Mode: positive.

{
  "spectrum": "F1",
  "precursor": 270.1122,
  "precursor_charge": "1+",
  "peak_list": [[105.0697, 100, "C8H9+"], [122.0963, 6, "C8H12N+"], [149.0233, 59, "C8H5O3+"], [252.1018, 12, "C16H14NO2+ (loss of H2O)"]]
}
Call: C16H16NO3+; most likely C16H15NO3 as [M+H]+. No structure assigned. Likely class: Benzene and substituted derivatives. Estimated probability 1.00. Observed at 600 s.
Candidates for C16H15NO3 [M+H]+, with the chance of each: N-Phenethyl-phthalamic acid, O=C(O)c1ccccc1C(=O)NCCc1ccccc1 0.48; none of these 0.52

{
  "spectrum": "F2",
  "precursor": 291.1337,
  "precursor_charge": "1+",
  "peak_list": [[124.0754, 8, "C7H10NO+"], [138.0912, 18, "C8H12NO+"], [140.0705, 16, "C7H10NO2+"], [154.0498, 29, "C7H8NO3+"], [216.1020, 9, "C13H14NO2+ (loss of C2H5NO2)"], [228.1020, 57, "C14H14NO2+ (loss of CH5NO2)"], [229.1084, 9, "C14H15NO2+•"], [242.1048, 19, "C14H14N2O2+•"], [243.1126, 22, "C14H15N2O2+ (loss of CH4O2)"], [244.1204, 11, "C14H16N2O2+•"], [245.1287, 37, "C14H17N2O2+ (loss of CH2O2)"], [246.1123, 39, "C14H16NO3+ (loss of CH3NO)"], [255.1129, 18, "C15H15N2O2+ (loss of 2 H2O)"], [256.0963, 8, "C15H14NO3+ (loss of H2O + NH3)"], [261.1232, 9, "C14H17N2O3+ (loss of CH2O)"], [273.1236, 39, "C15H17N2O3+ (loss of H2O)"], [274.1069, 27, "C15H16NO4+ (loss of NH3)"], [291.1338, 100, "C15H19N2O4+ (precursor)"]]
}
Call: C15H19N2O4+; most likely C15H18N2O4 as [M+H]+. No structure assigned. Estimated probability 0.81. Observed at 461 s.

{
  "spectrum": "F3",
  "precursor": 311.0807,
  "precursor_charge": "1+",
  "peak_list": [[108.0443, 27, "C6H6NO+"], [155.0691, 9, "C8H11O3+"], [156.0115, 89, "C6H6NO2S+ (piece *S(=O)(=O)c1ccc(N)cc1)"], [156.0768, 100, "C6H10N3O2+ (piece *Nc1cc(OC)nc(OC)n1)"], [218.0230, 17, "C6H8N3O4S+ (piece *S(=O)(=O)Nc1cc(OC)nc(OC)n1)"], [230.0794, 4], [245.1033, 33, "C12H13N4O2+ (loss of H2O2S)"], [311.0812, 66, "C12H15N4O4S+ (precursor)"]]
}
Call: Level 2: Sulfadimethoxine | C12H14N4O4S | [M+H]+ | COc1cc(NS(=O)(=O)c2ccc(N)cc2)nc(OC)n1. Belongs to Benzenoids / Benzene and substituted derivatives. Observed at 550 s.

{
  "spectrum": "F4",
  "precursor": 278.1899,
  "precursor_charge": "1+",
  "peak_list": [[84.0806, 8, "C5H10N+"], [91.0540, 26, "C7H7+ benzyl/tropylium"], [105.0697, 29, "C8H9+"], [117.0697, 30, "C9H9+"], [155.0855, 11, "C12H11+"], [178.0774, 4], [179.0854, 5, "C14H11+ (loss of C6H13N)"], [191.0855, 20, "C15H11+ (loss of C5H13N)"], [205.1011, 8, "C16H13+ (piece *C=C1c2ccccc2CCc2ccccc21)"], [218.1088, 8], [233.1324, 84, "C18H17+ (loss of C2H7N)"], [234.1357, 12], [278.1903, 100, "C20H24N+ (precursor)"]]
}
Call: Amitriptyline, C20H23N, [M+H]+, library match (level 2). SMILES c1ccc2c(c1)CCc1ccccc1C2=CCCN(C)C. Compound class: Benzenoids > Dibenzocycloheptenes. Observed at 614 s.

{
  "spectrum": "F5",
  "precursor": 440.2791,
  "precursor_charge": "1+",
  "peak_list": [[122.0956, 1, "C8H12N+"], [134.0958, 1, "C9H12N+"], [159.0800, 1, "C11H11O+"], [162.1272, 1, "C11H16N+"], [174.1275, 3, "C12H16N+"], [175.1357, 1], [176.1434, 1, "C12H18N+"], [180.1380, 1, "C11H18NO+"], [192.1379, 3, "C12H18NO+"], [202.1578, 1, "C14H20N+"], [270.1837, 1, "C18H24NO+"], [288.1955, 13, "C18H26NO2+"], [289.1990, 2], [396.2914, 1], [408.2295, 1], [422.2684, 5, "C27H36NO3+ (loss of H2O)"], [423.2719, 1], [440.2791, 100, "C27H38NO4+ (precursor)"]]
}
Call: The ion is C27H38NO4+. Estimated probability 0.93. Observed at 577 s.

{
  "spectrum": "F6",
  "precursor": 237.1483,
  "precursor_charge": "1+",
  "peak_list": [[121.0648, 4, "C8H9O+"], [131.0856, 3, "C10H11+"], [135.0803, 5, "C9H11O+"], [137.0596, 5, "C8H9O2+"], [139.0754, 4, "C8H11O2+ (loss of C6H10O)"], [151.0752, 3, "C9H11O2+ (loss of C5H10O)"], [153.0910, 3, "C9H13O2+ (loss of C5H8O)"], [159.1168, 25, "C12H15+ (loss of C2H6O3)"], [161.0961, 3, "C11H13O+ (loss of C3H8O2)"], [163.0754, 9, "C10H11O2+ (loss of C4H10O)"], [173.1325, 3, "C13H17+ (loss of CH2O2 + H2O)"], [177.0909, 3, "C11H13O2+ (loss of C3H8O)"], [177.1274, 11, "C12H17O+ (loss of C2H4O2)"], [181.0860, 23, "C10H13O3+ (loss of C4H8)"], [191.1432, 3, "C13H19O+ (loss of CH2O2)"], [201.1274, 3, "C14H17O+ (loss of 2 H2O)"], [219.1378, 15, "C14H19O2+ (loss of H2O)"], [237.1480, 100, "C14H21O3+ (precursor)"]]
}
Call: C14H21O3+; most likely C14H20O3 as [M+H]+. No structure assigned. Estimated probability 0.89. Observed at 606 s.

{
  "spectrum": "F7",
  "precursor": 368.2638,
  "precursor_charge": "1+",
  "peak_list": [[59.0489, 31, "C3H7O+"], [103.0752, 14, "C5H11O2+"], [112.1116, 6], [131.0701, 100, "C6H11O3+"], [142.0862, 16], [190.1590, 21, "C13H20N+"], [336.1439, 7], [350.1550, 8]]
}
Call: Best ion formula, uncertain: C17H38NO7+. Estimated probability 0.66. Observed at 509 s.

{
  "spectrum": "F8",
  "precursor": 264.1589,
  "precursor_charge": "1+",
  "peak_list": [[88.0753, 34, "C4H10NO+"], [99.0437, 13, "C5H7O2+"], [120.0805, 100, "C8H10N+"], [176.1066, 16, "C11H14NO+ (loss of C4H8O2)"], [190.1223, 5, "C12H16NO+ (loss of C3H6O2)"], [236.0755, 6], [246.1482, 5, "C15H20NO2+ (loss of H2O)"]]
}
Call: The ion is C15H22NO3+. Likely class: Benzene and substituted derivatives. Estimated probability 1.00. Observed at 548 s.

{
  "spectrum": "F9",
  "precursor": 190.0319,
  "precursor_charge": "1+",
  "peak_list": [[148.0216, 9, "C8H6NS+ (loss of C2H2O)"], [162.0373, 15, "C9H8NS+ (loss of CO)"], [190.0322, 100, "C10H8NOS+ (precursor)"]]
}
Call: The ion is C10H8NOS+. Estimated probability 0.99. Observed at 549 s.
Candidates for C10H9NO2S [M+H-H2O]+, with the chance of each: 3-(1,3-benzothiazol-2-yl)propanoic acid, O=C(O)CCc1nc2ccccc2s1 0.30; none of these 0.70

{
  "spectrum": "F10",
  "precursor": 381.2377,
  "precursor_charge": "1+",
  "peak_list": [[95.0852, 18, "C7H11+"], [105.0696, 100, "C8H9+"], [109.1009, 28, "C8H13+"], [118.0497, 17, "C4H8NO3+"], [119.0853, 57, "C9H11+"], [131.0854, 6, "C10H11+"], [145.1010, 16, "C11H13+"], [169.1010, 12, "C13H13+"], [182.1537, 5, "C11H20NO+"], [185.1324, 6, "C14H17+"], [187.1481, 11, "C14H19+"], [201.1635, 22, "C15H21+"], [211.1479, 23], [229.1585, 69, "C16H21O+"], [230.1617, 8], [246.1851, 74, "C16H24NO+"], [247.1884, 8], [381.2382, 40, "C20H33N2O5+ (precursor)"]]
}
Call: Ion C20H33N2O5+; neutral C20H32N2O5, RDBE 6; structure open. Observed at 470 s.

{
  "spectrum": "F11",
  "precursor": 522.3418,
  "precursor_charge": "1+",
  "peak_list": [[110.0962, 100, "C7H12N+"], [111.0994, 5], [416.3158, 20, "C26H42NO3+"], [417.3195, 5], [434.3261, 36, "C26H44NO4+ (loss of C3H4O3)"], [435.3295, 9], [486.3213, 11, "C29H44NO5+ (loss of 2 H2O)"], [504.3315, 45, "C29H46NO6+ (loss of H2O)"], [505.3352, 14], [522.3420, 55, "C29H48NO7+ (precursor)"]]
}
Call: Best ion formula, uncertain: C29H48NO7+. Estimated probability 0.70. Observed at 592 s.

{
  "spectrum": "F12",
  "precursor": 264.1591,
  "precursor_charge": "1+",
  "peak_list": [[88.0754, 38, "C4H10NO+"], [99.0438, 14, "C5H7O2+"], [120.0806, 100, "C8H10N+"], [150.0909, 7, "C9H12NO+"], [176.1068, 47, "C11H14NO+ (loss of C4H8O2)"], [190.1217, 6, "C12H16NO+ (loss of C3H6O2)"], [204.0998, 4], [246.1487, 11, "C15H20NO2+ (loss of H2O)"], [264.1593, 13, "C15H22NO3+ (precursor)"]]
}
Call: The ion is C15H22NO3+. Likely class: Benzene and substituted derivatives. Estimated probability 1.00. Observed at 586 s.

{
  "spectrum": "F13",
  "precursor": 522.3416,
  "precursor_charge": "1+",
  "peak_list": [[110.0961, 100, "C7H12N+"], [416.3152, 22, "C26H42NO3+"], [434.3254, 41, "C26H44NO4+ (loss of C3H4O3)"], [486.3206, 18, "C29H44NO5+ (loss of 2 H2O)"], [504.3313, 57, "C29H46NO6+ (loss of H2O)"], [505.3331, 6], [522.3414, 66, "C29H48NO7+ (precursor)"]]
}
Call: The ion is C29H48NO7+. Estimated probability 0.99. Observed at 571 s.

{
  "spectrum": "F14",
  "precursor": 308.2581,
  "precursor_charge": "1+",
  "peak_list": [[69.0697, 95, "C5H9+"], [86.0599, 7, "C4H8NO+"], [87.0439, 14, "C4H7O2+"], [98.0599, 18, "C5H8NO+"], [102.0548, 14, "C4H8NO2+"], [104.0705, 100, "C4H10NO2+"], [116.0705, 64, "C5H10NO2+"], [152.1071, 6, "C9H14NO+"], [166.1592, 13, "C11H20N+"], [170.1177, 93, "C9H16NO2+"], [171.1212, 8], [172.1333, 76, "C9H18NO2+"], [173.1368, 7], [184.1333, 19, "C10H18NO2+"], [238.1804, 43, "C14H24NO2+ (loss of C5H10)"], [240.1960, 81, "C14H26NO2+ (loss of C5H8)"], [241.1993, 11], [308.2586, 16, "C19H34NO2+ (precursor)"]]
}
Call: The ion is C19H34NO2+. Estimated probability 1.00. Observed at 553 s.

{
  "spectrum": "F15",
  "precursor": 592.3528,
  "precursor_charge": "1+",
  "peak_list": [[73.0281, 100, "C3H5O2+"], [87.0437, 13, "C4H7O2+"], [89.0594, 76, "C4H9O2+"], [117.0542, 12, "C5H9O3+"], [133.0856, 39, "C6H13O3+"], [166.1223, 20, "C10H16NO+"], [177.1125, 4, "C8H17O4+"]]
}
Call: The ion is C25H54NO14+. Likely class: Carboxylic acids and derivatives. Estimated probability 0.98. Observed at 476 s.

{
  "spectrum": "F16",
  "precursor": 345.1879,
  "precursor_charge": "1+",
  "peak_list": [[273.1672, 75, "C12H26NaO5+ (loss of C3H4O2)"], [274.1706, 9], [345.1881, 100, "C15H30NaO7+ (precursor)"]]
}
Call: C15H30NaO7+; most likely C15H30O7 as [M+Na]+. No structure assigned. Estimated probability 0.98. Observed at 518 s.
Candidates for C15H30O7 [M+Na]+, with the chance of each: CC(O)COC(C)COC(C)COC(C)COCCC(=O)O 0.22; CC(O)COC(C)COC(C)COC(C)COC(C)C(=O)O (in silico) 0.12; CCCCOCCOCCOCCOCCOCCC(=O)O 0.07; none of these 0.59

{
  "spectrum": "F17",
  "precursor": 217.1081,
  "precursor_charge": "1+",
  "peak_list": [[172.0869, 100, "C10H10N3+ (loss of CH3NO)"], [190.0974, 18, "C10H12N3O+ (loss of HCN)"], [217.1081, 77, "C11H13N4O+ (precursor)"]]
}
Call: C11H13N4O+; most likely C11H12N4O as [M+H]+. No structure assigned. Estimated probability 0.95. Observed at 489 s.

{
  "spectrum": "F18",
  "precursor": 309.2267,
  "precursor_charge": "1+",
  "peak_list": [[59.0489, 100, "C3H7O+"], [69.0696, 16, "C5H9+"], [70.0729, 5], [100.1116, 5], [104.0702, 10], [116.0704, 8], [117.0907, 23, "C6H13O2+"], [170.1175, 7], [171.1203, 5], [172.1333, 5], [173.1366, 5], [206.0364, 7], [234.0310, 19], [236.0471, 5], [240.1952, 5], [241.1985, 10], [264.0408, 9], [265.0617, 6]]
}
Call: C15H33O6+; most likely C15H32O6 as [M+H]+. No structure assigned. Likely class: Organooxygen compounds. Estimated probability 0.93. Observed at 503 s.
Candidates for C15H32O6 [M+H]+, with the chance of each: PPG (5), CC(O)COC(C)COC(C)COC(C)COC(C)CO 0.30; CC(O)COC(C)COCC(C)OCC(C)OCC(C)O 0.04; none of these 0.66

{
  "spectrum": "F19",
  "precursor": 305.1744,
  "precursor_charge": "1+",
  "peak_list": [[151.0760, 39, "C9H11O2+"], [157.1006, 42, "C12H13+"], [187.1118, 49, "C13H15O+"], [199.1119, 51, "C14H15O+"], [203.1057, 46, "C13H15O2+"], [227.1422, 40, "C16H19O+ (loss of C2H6O3)"], [231.1344, 39], [245.1122, 51], [245.1533, 88, "C16H21O2+ (loss of C2H4O2)"], [247.1324, 49, "C15H19O3+ (loss of C3H6O)"], [259.1305, 48], [263.1648, 50], [269.1541, 49], [269.1896, 43], [273.1257, 38], [287.1662, 81], [287.1993, 78], [305.1761, 100, "C18H25O4+ (precursor)"]]
}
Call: The ion is C18H25O4+. Estimated probability 0.99. Observed at 628 s.

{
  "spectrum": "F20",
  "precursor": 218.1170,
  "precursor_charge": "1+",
  "peak_list": [[71.0853, 10, "C5H11+"], [130.0285, 9], [148.0391, 100, "C8H6NO2+ (loss of C5H10)"], [218.1173, 56, "C13H16NO2+ (precursor)"]]
}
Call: The ion is C13H16NO2+. Estimated probability 1.00. Observed at 540 s.
Candidates, with the chance of each: 2-pentylisoindole-1,3-dione, CCCCCN1C(=O)c2ccccc2C1=O as [M+H]+ 0.17; 2-(2,2-dimethylpropyl)isoindole-1,3-dione, CC(C)(C)CN1C(=O)c2ccccc2C1=O as [M+H]+ 0.05; 2-[(2S)-2-methylbutyl]isoindole-1,3-dione, CCC(C)CN1C(=O)c2ccccc2C1=O as [M+H]+ 0.05; 2-(3-methylbutyl)isoindole-1,3-dione, CC(C)CCN1C(=O)c2ccccc2C1=O as [M+H]+ 0.05; 2-(3-methylbutylcarbamoyl)benzoic acid, CC(C)CCNC(=O)c1ccccc1C(=O)O as [M+H-H2O]+ 0.03; none of these 0.65

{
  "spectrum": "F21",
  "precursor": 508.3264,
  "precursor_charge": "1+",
  "peak_list": [[110.0961, 97, "C7H12N+"], [111.0994, 7], [416.3154, 12, "C26H42NO3+ (loss of C2H4O4)"], [434.3260, 28, "C26H44NO4+ (loss of C2H2O3)"], [435.3294, 8], [472.3052, 41, "C28H42NO5+ (loss of 2 H2O)"], [473.3083, 13], [490.3158, 100, "C28H44NO6+ (loss of H2O)"], [491.3190, 31], [508.3265, 39, "C28H46NO7+ (precursor)"]]
}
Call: The ion is C28H46NO7+. Estimated probability 0.99. Observed at 539 s.

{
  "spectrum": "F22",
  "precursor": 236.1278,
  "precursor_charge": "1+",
  "peak_list": [[71.0854, 8, "C5H11+"], [88.1119, 12, "C5H14N+"], [148.0394, 39, "C8H6NO2+ (loss of C5H12O)"], [149.0233, 100, "C8H5O3+ (loss of C5H13N)"], [218.1176, 100, "C13H16NO2+ (loss of H2O)"], [236.1282, 6, "C13H18NO3+ (precursor)"]]
}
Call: C13H18NO3+; most likely C13H17NO3 as [M+H]+. No structure assigned. Likely class: Benzene and substituted derivatives. Estimated probability 1.00. Observed at 562 s.
Candidates for C13H17NO3 [M+H]+, with the chance of each: 2-(2-methylbutylcarbamoyl)benzoic acid, CCC(C)CNC(=O)c1ccccc1C(=O)O 0.20; 2-(3-methylbutylcarbamoyl)benzoic acid, CC(C)CCNC(=O)c1ccccc1C(=O)O 0.05; none of these 0.75

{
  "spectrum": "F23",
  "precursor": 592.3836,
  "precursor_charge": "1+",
  "peak_list": [[140.1069, 100, "C8H14NO+"], [532.3633, 6, "C31H50NO6+ (loss of C2H4O2)"], [574.3734, 12, "C33H52NO7+ (loss of H2O)"], [592.3842, 32, "C33H54NO8+ (precursor)"]]
}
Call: The ion is C33H54NO8+. Estimated probability 0.91. Observed at 585 s.

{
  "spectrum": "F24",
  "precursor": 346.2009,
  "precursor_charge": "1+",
  "peak_list": [[95.0854, 12, "C7H11+"], [118.0498, 9, "C4H8NO3+"], [169.1012, 9, "C13H13+"], [211.1482, 9, "C16H19+"], [229.1588, 87, "C16H21O+"], [230.1623, 6], [346.2014, 100, "C20H28NO4+ (precursor)"]]
}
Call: The ion is C20H28NO4+. Estimated probability 1.00. Observed at 609 s.

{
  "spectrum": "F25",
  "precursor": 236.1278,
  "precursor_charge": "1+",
  "peak_list": [[71.0852, 10, "C5H11+"], [88.1119, 8, "C5H14N+"], [148.0392, 88, "C8H6NO2+ (loss of C5H12O)"], [149.0232, 100, "C8H5O3+ (loss of C5H13N)"], [190.0603, 6], [190.1236, 5], [192.0574, 9], [208.1335, 4, "C12H18NO2+ (loss of CO)"], [210.1118, 11, "C11H16NO3+ (loss of C2H2)"], [216.0571, 7], [218.0800, 5], [218.1171, 64, "C13H16NO2+ (loss of H2O)"], [220.0518, 6], [221.0956, 5], [224.0623, 11], [236.1270, 38, "C13H18NO3+ (precursor)"]]
}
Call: C13H18NO3+; most likely C13H17NO3 as [M+H]+. No structure assigned. Likely class: Benzene and substituted derivatives. Estimated probability 0.96. Observed at 526 s.
Candidates for C13H17NO3 [M+H]+, with the chance of each: 2-(2-methylbutylcarbamoyl)benzoic acid, CCC(C)CNC(=O)c1ccccc1C(=O)O 0.19; 2-(3-methylbutylcarbamoyl)benzoic acid, CC(C)CCNC(=O)c1ccccc1C(=O)O 0.05; none of these 0.76

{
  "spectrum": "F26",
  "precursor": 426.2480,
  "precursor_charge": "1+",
  "peak_list": [[94.0648, 12, "C6H8N+"], [96.0805, 100, "C6H10N+"], [97.0645, 15, "C6H9O+"], [109.0646, 10, "C7H9O+"], [114.0547, 7, "C5H8NO2+"], [114.0911, 18, "C6H12NO+"], [153.0543, 10, "C8H9O3+"], [161.1322, 11, "C12H17+"], [171.1164, 8, "C13H15+"], [184.0966, 10, "C9H14NO3+"], [189.1273, 14, "C13H17O+"], [207.1376, 12, "C13H19O2+"], [217.1218, 9, "C14H17O2+"], [231.1376, 25, "C15H19O2+"], [249.1484, 21, "C15H21O3+"], [259.1325, 8], [277.1433, 14, "C16H21O4+"], [408.2373, 17, "C22H34NO6+ (loss of H2O)"]]
}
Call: The ion is C22H36NO7+. Estimated probability 0.93. Observed at 577 s.

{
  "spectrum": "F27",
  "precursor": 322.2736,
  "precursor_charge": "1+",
  "peak_list": [[69.0696, 77, "C5H9+"], [84.0805, 9, "C5H10N+"], [98.0596, 10, "C5H8NO+"], [101.0593, 70, "C5H9O2+"], [116.0704, 18, "C5H10NO2+"], [118.0860, 81, "C5H12NO2+"], [130.0860, 57, "C6H12NO2+"], [152.1063, 8, "C9H14NO+"], [166.1588, 15, "C11H20N+"], [184.1329, 100, "C10H18NO2+"], [186.1485, 63, "C10H20NO2+"], [198.1484, 14, "C11H20NO2+"], [252.1954, 45, "C15H26NO2+ (loss of C5H10)"], [254.2111, 74, "C15H28NO2+ (loss of C5H8)"], [304.1964, 5], [322.2716, 20, "C20H36NO2+ (precursor)"]]
}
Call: The ion is C20H36NO2+. Estimated probability 0.95. Observed at 603 s.

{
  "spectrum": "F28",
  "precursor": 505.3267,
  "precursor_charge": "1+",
  "peak_list": [[389.2803, 7, "C23H37N2O3+"], [469.3058, 41, "C28H41N2O4+ (loss of 2 H2O)"], [487.3164, 100, "C28H43N2O5+ (loss of H2O)"], [505.3273, 37, "C28H45N2O6+ (precursor)"]]
}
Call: C28H45N2O6+; most likely C28H44N2O6 as [M+H]+. No structure assigned. Estimated probability 0.92. Observed at 626 s.

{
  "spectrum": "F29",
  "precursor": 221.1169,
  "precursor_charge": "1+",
  "peak_list": [[83.0489, 14, "C5H7O+"], [133.1009, 15, "C10H13+ (loss of C3H4O3)"], [137.0960, 14, "C9H13O+ (loss of C4H4O2)"], [147.0806, 18, "C10H11O+ (loss of C3H6O2)"], [161.0960, 100, "C11H13O+ (loss of C2H4O2)"], [163.0753, 16, "C10H11O2+ (loss of C3H6O)"], [165.0547, 42, "C9H9O3+ (loss of C4H8)"], [175.0754, 17, "C11H11O2+ (loss of C2H6O)"], [175.1117, 31, "C12H15O+ (loss of CH2O2)"], [177.0468, 15], [179.0702, 61, "C10H11O3+ (loss of C3H6)"], [179.1065, 15, "C11H15O2+ (loss of C2H2O)"], [193.0851, 14, "C11H13O3+ (loss of C2H4)"], [193.1004, 13], [203.1062, 48, "C13H15O2+ (loss of H2O)"], [211.0542, 17], [215.0491, 23], [221.1134, 88]]
}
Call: The ion is C13H17O3+. Estimated probability 1.00. Observed at 584 s.

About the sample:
Source given for the study: environmental samples
Acquired on: Q Exactive
Preparation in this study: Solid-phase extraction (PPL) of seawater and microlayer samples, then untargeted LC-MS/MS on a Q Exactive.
Material: dissolved organic matter
Setting: seaspray mesocosm
Extract: solid-phase extraction (PPL)
Project: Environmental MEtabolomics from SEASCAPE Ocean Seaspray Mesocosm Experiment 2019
